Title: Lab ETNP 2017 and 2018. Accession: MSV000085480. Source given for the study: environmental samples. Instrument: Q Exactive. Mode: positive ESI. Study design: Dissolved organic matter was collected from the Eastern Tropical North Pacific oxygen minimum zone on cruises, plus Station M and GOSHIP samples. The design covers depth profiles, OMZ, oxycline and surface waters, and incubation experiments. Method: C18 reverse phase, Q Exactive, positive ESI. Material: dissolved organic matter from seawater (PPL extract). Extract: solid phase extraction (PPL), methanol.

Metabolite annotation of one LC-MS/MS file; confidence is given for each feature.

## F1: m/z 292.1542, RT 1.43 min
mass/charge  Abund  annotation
292.155  999  C16H22NO4+ (precursor)
192.138  29  C12H18NO+
274.145  27
274.111  16
98.060  15  C5H8NO+
230.155  14  C15H20NO+ loss of CH2O3
246.149  12  C15H20NO2+ loss of CH2O2
232.133  11  C14H18NO2+ loss of C2H4O2
246.114  10
192.102  10  C11H14NO2+
Assignment: Ion formula C16H22NO4+; adduct and structure open.

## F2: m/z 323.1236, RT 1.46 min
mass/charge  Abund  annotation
323.124  999  C15H19N2O6+ (precursor)
305.113  254  C15H17N2O5+ loss of H2O
277.118  89  C14H17N2O4+ loss of CH2O2
123.081  84
279.136  66
305.148  52
261.125  47
306.098  45
305.078  43
277.083  36
Assignment: Ion formula C15H19N2O6+; adduct and structure open.

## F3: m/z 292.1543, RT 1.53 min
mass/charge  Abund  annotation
292.155  999  C16H22NO4+ (precursor)
274.144  31  C16H20NO3+ loss of H2O
192.138  21  C12H18NO+
275.141  16
274.111  15
248.128  13  C14H18NO3+ loss of C2H4O
98.060  13  C5H8NO+
275.105  11
230.154  11  C15H20NO+ loss of CH2O3
232.098  10  C13H14NO3+ loss of C3H8O
Assignment: Ion formula C16H22NO4+; adduct and structure open.

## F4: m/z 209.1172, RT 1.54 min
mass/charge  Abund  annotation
209.116  999  C12H17O3+ (precursor)
149.096  374  C10H13O+ loss of C2H4O2
84.960  152
135.080  68  C9H11O+ loss of C3H6O2
113.060  64  C6H9O2+ loss of C6H8O
143.997  59
141.091  49  C8H13O2+ loss of C4H4O
163.112  40  C11H15O+ loss of CH2O2
102.970  40
95.086  34  C7H11+
Assignment: Ion formula C12H17O3+; adduct and structure open.

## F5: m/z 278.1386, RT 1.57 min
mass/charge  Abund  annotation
278.140  999  C15H20NO4+ (precursor)
260.128  44  C15H18NO3+ loss of H2O
218.118  22  C13H16NO2+ loss of C2H4O2
261.124  16
260.093  15
216.139  15  C14H18NO+ loss of CH2O3
214.123  14  C14H16NO+ loss of CH2O2 + H2O
188.107  12  C12H14NO+ loss of C3H6O3
260.166  11
232.133  11  C14H18NO2+ loss of CH2O2
Assignment: Ion formula C15H20NO4+; adduct and structure open.

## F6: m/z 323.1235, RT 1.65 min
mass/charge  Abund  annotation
323.124  999  C15H19N2O6+ (precursor)
305.113  258  C15H17N2O5+ loss of H2O
277.118  115  C14H17N2O4+ loss of CH2O2
305.149  91
261.123  55  C14H17N2O3+ loss of CH2O3
287.102  52  C15H15N2O4+ loss of 2 H2O
306.098  48  C15H16NO6+ loss of NH3
305.076  43
123.080  43
279.134  38  C14H19N2O4+ loss of CO2
Assignment: Ion formula C15H19N2O6+; adduct and structure open.

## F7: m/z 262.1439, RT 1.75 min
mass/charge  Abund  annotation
262.144  999  C15H20NO3+ (precursor)
244.134  38  C15H18NO2+ loss of H2O
216.139  14  C14H18NO+ loss of CH2O2
216.103  13  C13H14NO2+ loss of C2H6O
244.098  12
218.118  12  C13H16NO2+ loss of C2H4O
204.102  8  C12H14NO2+ loss of C3H6O
152.071  8  C8H10NO2+
199.095  7
234.115  6
Assignment: Ion formula C15H20NO3+; adduct and structure open.

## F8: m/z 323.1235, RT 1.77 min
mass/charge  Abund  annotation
323.125  999  C15H19N2O6+ (precursor)
305.113  313  C15H17N2O5+ loss of H2O
277.118  157  C14H17N2O4+ loss of CH2O2
305.150  73
123.081  71
261.124  65  C14H17N2O3+ loss of CH2O3
259.107  64  C14H15N2O3+ loss of CH2O2 + H2O
305.076  60
278.103  50
306.096  44
Assignment: Ion formula C15H19N2O6+; adduct and structure open.

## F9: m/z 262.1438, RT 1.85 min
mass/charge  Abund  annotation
262.144  999  C15H20NO3+ (precursor)
244.133  27  C15H18NO2+ loss of H2O
216.103  12  C13H14NO2+ loss of C2H6O
216.138  11  C14H18NO+ loss of CH2O2
202.124  9
190.086  8  C11H12NO2+ loss of C4H8O
200.144  8  C14H18N+ loss of CH2O3
227.093  7
218.117  7  C13H16NO2+ loss of C2H4O
188.107  7  C12H14NO+ loss of C3H6O2
Assignment: Ion formula C15H20NO3+; adduct and structure open.

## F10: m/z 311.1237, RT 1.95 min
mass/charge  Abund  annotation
311.124  999  C14H19N2O6+ (precursor)
293.113  546  C14H17N2O5+ loss of H2O
136.076  310  C8H10NO+
153.102  198  C8H13N2O+
265.117  172  C13H17N2O4+ loss of CH2O2
293.150  157
294.096  137  C14H16NO6+ loss of NH3
275.101  104
266.102  103  C13H16NO5+ loss of CH3NO
276.088  95
Assignment: Likely formula C14H18N2O6 ([M+H]+, ion C14H19N2O6+).

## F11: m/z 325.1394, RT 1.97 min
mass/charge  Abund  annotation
325.141  999  C15H21N2O6+ (precursor)
307.129  329  C15H19N2O5+ loss of H2O
289.118  165  C15H17N2O4+ loss of 2 H2O
307.092  127
308.112  117  C15H18NO6+ loss of NH3
237.088  100
279.134  99  C14H19N2O4+ loss of CH2O2
280.118  86  C14H18NO5+ loss of CH3NO
262.107  69  C14H16NO4+ loss of CH5NO2
140.071  66  C7H10NO2+
Assignment: Ion formula C15H21N2O6+; adduct and structure open.

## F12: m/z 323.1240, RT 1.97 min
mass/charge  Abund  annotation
323.124  999  C15H19N2O6+ (precursor)
305.113  344  C15H17N2O5+ loss of H2O
277.117  139
305.149  102
261.124  74  C14H17N2O3+ loss of CH2O3
122.060  59  C7H8NO+
306.098  57  C15H16NO6+ loss of NH3
259.107  56  C14H15N2O3+ loss of CH2O2 + H2O
123.080  49
159.081  46  C11H11O+
Assignment: Ion formula C15H19N2O6+; adduct and structure open.

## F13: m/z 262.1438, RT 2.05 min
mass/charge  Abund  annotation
262.144  999  C15H20NO3+ (precursor)
244.134  38  C15H18NO2+ loss of H2O
202.123  11  C13H16NO+ loss of C2H4O2
216.139  11  C14H18NO+ loss of CH2O2
227.091  10
216.102  9  C13H14NO2+ loss of C2H6O
202.086  9  C12H12NO2+ loss of C3H8O
244.097  9
244.171  8
198.129  8
Assignment: Ion formula C15H20NO3+; adduct and structure open.

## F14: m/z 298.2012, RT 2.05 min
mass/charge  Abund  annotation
298.202  999  C16H28NO4+ (precursor)
186.113  783  C9H16NO3+
280.191  509  C16H26NO3+ loss of H2O
126.055  422  C6H8NO2+
168.102  387  C9H14NO2+
137.096  143
280.121  115
83.086  112  C6H11+
95.086  99  C7H11+
88.039  96  C3H6NO2+
Assignment: Ion formula C16H28NO4+; adduct and structure open.

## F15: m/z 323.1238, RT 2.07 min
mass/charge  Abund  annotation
323.124  999  C15H19N2O6+ (precursor)
305.113  403  C15H17N2O5+ loss of H2O
277.118  167  C14H17N2O4+ loss of CH2O2
305.150  105
306.098  98  C15H16NO6+ loss of NH3
259.110  69
278.103  62  C14H16NO5+ loss of CH3NO
287.100  61
216.103  54  C13H14NO2+
188.108  52  C12H14NO+
Assignment: Ion formula C15H19N2O6+; adduct and structure open.

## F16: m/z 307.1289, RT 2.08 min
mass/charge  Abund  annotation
307.130  999  C15H19N2O5+ (precursor)
289.118  169  C15H17N2O4+ loss of H2O
245.129  67  C14H17N2O2+ loss of CH2O3
261.125  60
289.154  47
263.140  46  C14H19N2O3+ loss of CO2
289.081  38
122.060  32  C7H8NO+
290.103  29  C15H16NO5+ loss of NH3
219.115  24
Assignment: Ion formula C15H19N2O5+; adduct and structure open.

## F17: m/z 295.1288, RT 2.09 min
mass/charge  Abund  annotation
295.129  999  C14H19N2O5+ (precursor)
277.119  267  C14H17N2O4+ loss of H2O
138.091  126  C8H12NO+
249.126  108
123.080  82
277.155  81
278.101  79  C14H16NO5+ loss of NH3
277.082  63
233.129  59
251.140  50  C13H19N2O3+ loss of CO2
Assignment: Ion formula C14H19N2O5+; adduct and structure open.
Chance of each structure for C14H18N2O5 [M+H]+: NC(=O)CCC(NC(Cc1ccccc1)C(=O)O)C(=O)O, p=6% | Glutamylphenylalanine, NC(CCC(=O)NC(Cc1ccccc1)C(=O)O)C(=O)O, p=4% | something else, p=90%

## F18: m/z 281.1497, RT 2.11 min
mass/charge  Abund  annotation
281.149  999  C14H21N2O4+ (precursor)
245.129  280  C14H17N2O2+ loss of 2 H2O
263.139  211  C14H19N2O3+ loss of H2O
263.103  24
264.122  20  C14H18NO4+ loss of NH3
123.080  12
155.070  12  C8H11O3+
221.131  11
207.114  11
141.054  10
Assignment: Ion formula C14H21N2O4+; adduct and structure open.
Chance of each structure for C14H20N2O4 [M+H]+: NCCCC(NC(Cc1ccccc1)C(=O)O)C(=O)O, p=16% | 2,5-bis(propylamino)terephthalic acid, CCCNc1cc(C(=O)O)c(NCCC)cc1C(=O)O, p=9% | something else, p=75%

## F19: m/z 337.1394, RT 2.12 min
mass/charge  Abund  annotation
337.140  999  C16H21N2O6+ (precursor)
319.129  256  C16H19N2O5+ loss of H2O
319.092  70
291.132  69
320.116  54
291.095  54
273.121  52  C12H19NO6+•
301.115  51
319.165  38
275.139  35  C15H19N2O3+ loss of CH2O3
Assignment: Ion formula probably C16H21N2O6+.

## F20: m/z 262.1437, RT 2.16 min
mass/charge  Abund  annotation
262.144  999  C15H20NO3+ (precursor)
244.133  33  C15H18NO2+ loss of H2O
216.139  16  C14H18NO+ loss of CH2O2
216.102  16  C13H14NO2+ loss of C2H6O
244.097  15
227.091  11
202.087  9  C12H12NO2+ loss of C3H8O
174.092  9  C11H12NO+ loss of C4H8O2
202.123  9  C13H16NO+ loss of C2H4O2
200.142  8
Assignment: Ion formula C15H20NO3+; adduct and structure open.

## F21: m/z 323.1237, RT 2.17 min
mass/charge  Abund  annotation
323.124  999  C15H19N2O6+ (precursor)
305.113  355  C15H17N2O5+ loss of H2O
277.118  170  C14H17N2O4+ loss of CH2O2
305.150  145
306.097  87  C15H16NO6+ loss of NH3
261.124  73  C14H17N2O3+ loss of CH2O3
259.106  71  C11H17NO6+•
287.102  69  C15H15N2O4+ loss of 2 H2O
260.092  53  C14H14NO4+ loss of CH5NO2
234.113  46  C13H16NO3+ loss of C2H3NO3
Assignment: Ion formula C15H19N2O6+; adduct and structure open.

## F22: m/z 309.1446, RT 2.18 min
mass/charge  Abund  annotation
309.146  999  C15H21N2O5+ (precursor)
291.134  226  C15H19N2O4+ loss of H2O
291.097  138
263.105  68
263.140  66  C14H19N2O3+ loss of CH2O2
247.144  50  C14H19N2O2+ loss of CH2O3
206.117  50  C12H16NO2+
123.080  49
292.120  48
124.075  41  C7H10NO+
Assignment: Ion formula C15H21N2O5+; adduct and structure open.

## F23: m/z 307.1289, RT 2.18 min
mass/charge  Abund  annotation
307.130  999  C15H19N2O5+ (precursor)
289.118  146  C15H17N2O4+ loss of H2O
245.129  70  C14H17N2O2+ loss of CH2O3
261.123  61  C14H17N2O3+ loss of CH2O2
219.114  54
263.140  50  C14H19N2O3+ loss of CO2
290.104  33
289.153  31
124.076  26  C7H10NO+
289.081  26
Assignment: Ion formula C15H19N2O5+; adduct and structure open.

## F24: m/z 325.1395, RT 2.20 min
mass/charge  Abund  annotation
325.140  999  C15H21N2O6+ (precursor)
307.129  342  C15H19N2O5+ loss of H2O
279.134  121  C14H19N2O4+ loss of CH2O2
307.091  114
308.115  76
262.107  73  C14H16NO4+ loss of CH5NO2
279.095  57
261.123  57  C14H17N2O3+ loss of CH2O2 + H2O
289.118  55  C15H17N2O4+ loss of 2 H2O
265.119  54  C13H17N2O4+ loss of C2H4O2
Assignment: Ion formula C15H21N2O6+; adduct and structure open.

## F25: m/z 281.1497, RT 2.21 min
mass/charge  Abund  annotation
281.149  999  C14H21N2O4+ (precursor)
245.129  212  C14H17N2O2+ loss of 2 H2O
263.138  189  C14H19N2O3+ loss of H2O
263.103  32
207.114  22
264.121  19
123.081  18
235.111  18
264.086  13
192.102  12  C11H14NO2+ loss of C3H7NO2
Assignment: Ion formula C14H21N2O4+; adduct and structure open.
Chance of each structure for C14H20N2O4 [M+H]+: NCCCC(NC(Cc1ccccc1)C(=O)O)C(=O)O, p=16% | 2,5-bis(propylamino)terephthalic acid, CCCNc1cc(C(=O)O)c(NCCC)cc1C(=O)O, p=9% | something else, p=75%

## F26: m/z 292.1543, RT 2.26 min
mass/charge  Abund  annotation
292.155  999  C16H22NO4+ (precursor)
162.092  39  C10H12NO+
274.110  33
274.146  31
176.143  28  C12H18N+
246.150  18
275.139  17
248.128  13  C14H18NO3+ loss of C2H4O
180.102  13  C10H14NO2+
230.118  13  C14H16NO2+ loss of C2H6O2
Assignment: Ion formula C16H22NO4+; adduct and structure open.

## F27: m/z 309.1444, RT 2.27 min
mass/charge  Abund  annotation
309.145  999  C15H21N2O5+ (precursor)
291.134  211  C15H19N2O4+ loss of H2O
291.097  154
123.080  138
292.119  53
263.105  52
109.065  50  C7H9O+
273.122  48
263.139  43  C14H19N2O3+ loss of CH2O2
249.125  38
Assignment: Ion formula C15H21N2O5+; adduct and structure open.

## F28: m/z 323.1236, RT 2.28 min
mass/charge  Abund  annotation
323.124  999  C15H19N2O6+ (precursor)
305.113  330  C15H17N2O5+ loss of H2O
277.118  195  C14H17N2O4+ loss of CH2O2
305.149  171
166.098  125
306.098  101  C15H16NO6+ loss of NH3
261.123  77  C14H17N2O3+ loss of CH2O3
287.103  69  C15H15N2O4+ loss of 2 H2O
259.103  61
216.102  54  C13H14NO2+
Assignment: Ion formula C15H19N2O6+; adduct and structure open.

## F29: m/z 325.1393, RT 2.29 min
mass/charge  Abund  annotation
325.140  999  C15H21N2O6+ (precursor)
307.129  387  C15H19N2O5+ loss of H2O
279.134  112  C14H19N2O4+ loss of CH2O2
308.110  106
307.090  78
262.107  70  C14H16NO4+ loss of CH5NO2
289.116  70
290.103  63  C15H16NO5+ loss of H2O + NH3
307.167  56
261.124  55  C14H17N2O3+ loss of CH2O2 + H2O
Assignment: Likely formula C15H20N2O6 ([M+H]+, ion C15H21N2O6+).

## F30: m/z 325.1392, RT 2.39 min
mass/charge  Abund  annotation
325.140  999  C15H21N2O6+ (precursor)
307.129  409  C15H19N2O5+ loss of H2O
308.113  170  C15H18NO6+ loss of NH3
279.134  148  C14H19N2O4+ loss of CH2O2
307.092  145
289.118  94  C15H17N2O4+ loss of 2 H2O
261.121  90
124.076  82  C7H10NO+
262.106  80
290.102  74  C15H16NO5+ loss of H2O + NH3
Assignment: Ion formula C15H21N2O6+; adduct and structure open.

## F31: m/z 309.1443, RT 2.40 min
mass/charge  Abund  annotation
309.145  999  C15H21N2O5+ (precursor)
291.134  253  C15H19N2O4+ loss of H2O
123.080  172
291.097  116
263.139  70  C14H19N2O3+ loss of CH2O2
292.120  66
263.105  65
109.065  61  C7H9O+
169.086  59  C9H13O3+
246.112  51  C14H16NO3+ loss of CH5NO2
Assignment: Ion formula C15H21N2O5+; adduct and structure open.

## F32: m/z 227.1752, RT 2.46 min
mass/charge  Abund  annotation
227.175  999  C12H23N2O2+ (precursor)
209.165  228  C12H21N2O+ loss of H2O
96.081  213  C6H10N+
114.091  154  C6H12NO+
113.107  37  C6H13N2+
79.054  22  C6H7+
123.080  12
167.070  12
97.065  12  C6H9O+
115.076  10  C6H11O2+
Assignment: Ion formula C12H23N2O2+; adduct and structure open.

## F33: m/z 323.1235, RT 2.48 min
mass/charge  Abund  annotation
323.124  999  C15H19N2O6+ (precursor)
305.113  497  C15H17N2O5+ loss of H2O
305.149  244
277.118  204  C14H17N2O4+ loss of CH2O2
287.101  115
306.098  97  C15H16NO6+ loss of NH3
261.124  90  C14H17N2O3+ loss of CH2O3
259.104  84  C11H17NO6+•
124.076  72  C7H10NO+
263.103  69  C13H15N2O4+ loss of C2H4O2
Assignment: Ion formula C15H19N2O6+; adduct and structure open.

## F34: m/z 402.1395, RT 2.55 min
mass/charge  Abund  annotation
367.102  999  C17H19O9+ loss of H2O + NH3
321.097  865  C16H17O7+ loss of CH7NO3
349.092  587  C17H17O8+ loss of 2 H2O + NH3
385.110  517
339.107  466  C16H19O8+ loss of CH5NO2
303.086  394  C16H15O6+ loss of CH9NO4
275.091  362  C15H15O5+
349.129  283
367.140  243
303.123  241
Assignment: Likely formula C17H20O10 ([M+NH4]+, ion C17H24NO10+).

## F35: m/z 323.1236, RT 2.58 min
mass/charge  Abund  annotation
323.124  999  C15H19N2O6+ (precursor)
305.113  501  C15H17N2O5+ loss of H2O
305.150  234
277.118  225  C14H17N2O4+ loss of CH2O2
123.080  160
306.098  98  C15H16NO6+ loss of NH3
234.112  90  C13H16NO3+ loss of C2H3NO3
259.099  88
278.101  78
124.076  77  C7H10NO+
Assignment: Ion formula C15H19N2O6+; adduct and structure open.

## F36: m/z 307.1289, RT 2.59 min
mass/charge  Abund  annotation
307.130  999  C15H19N2O5+ (precursor)
289.118  231  C15H17N2O4+ loss of H2O
123.080  113
185.081  109  C9H13O4+
261.122  80
289.154  75
263.139  74  C14H19N2O3+ loss of CO2
262.107  71  C14H16NO4+ loss of CH3NO
289.081  53
290.103  48  C15H16NO5+ loss of NH3
Assignment: Ion formula C15H19N2O5+; adduct and structure open.

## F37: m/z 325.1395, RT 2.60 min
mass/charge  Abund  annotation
325.139  999  C15H21N2O6+ (precursor)
307.128  492  C15H19N2O5+ loss of H2O
279.134  171  C14H19N2O4+ loss of CH2O2
308.109  169
262.107  110  C14H16NO4+ loss of CH5NO2
289.117  109
290.103  88  C15H16NO5+ loss of H2O + NH3
261.123  84  C14H17N2O3+ loss of CH2O2 + H2O
307.089  84
173.096  78  C12H13O+
Assignment: Ion formula C15H21N2O6+; adduct and structure open.

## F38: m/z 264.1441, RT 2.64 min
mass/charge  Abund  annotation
169.086  999  C9H13O3+ loss of C2H9NO3
145.086  329  C7H13O3+
246.112  313
103.039  300  C4H7O3+
127.075  287  C7H11O2+
183.102  254  C10H15O3+ loss of CH7NO3
109.065  247  C7H9O+
123.081  188
246.150  140
218.117  135
Assignment: Likely formula C11H18O6 ([M+NH4]+, ion C11H22NO6+).
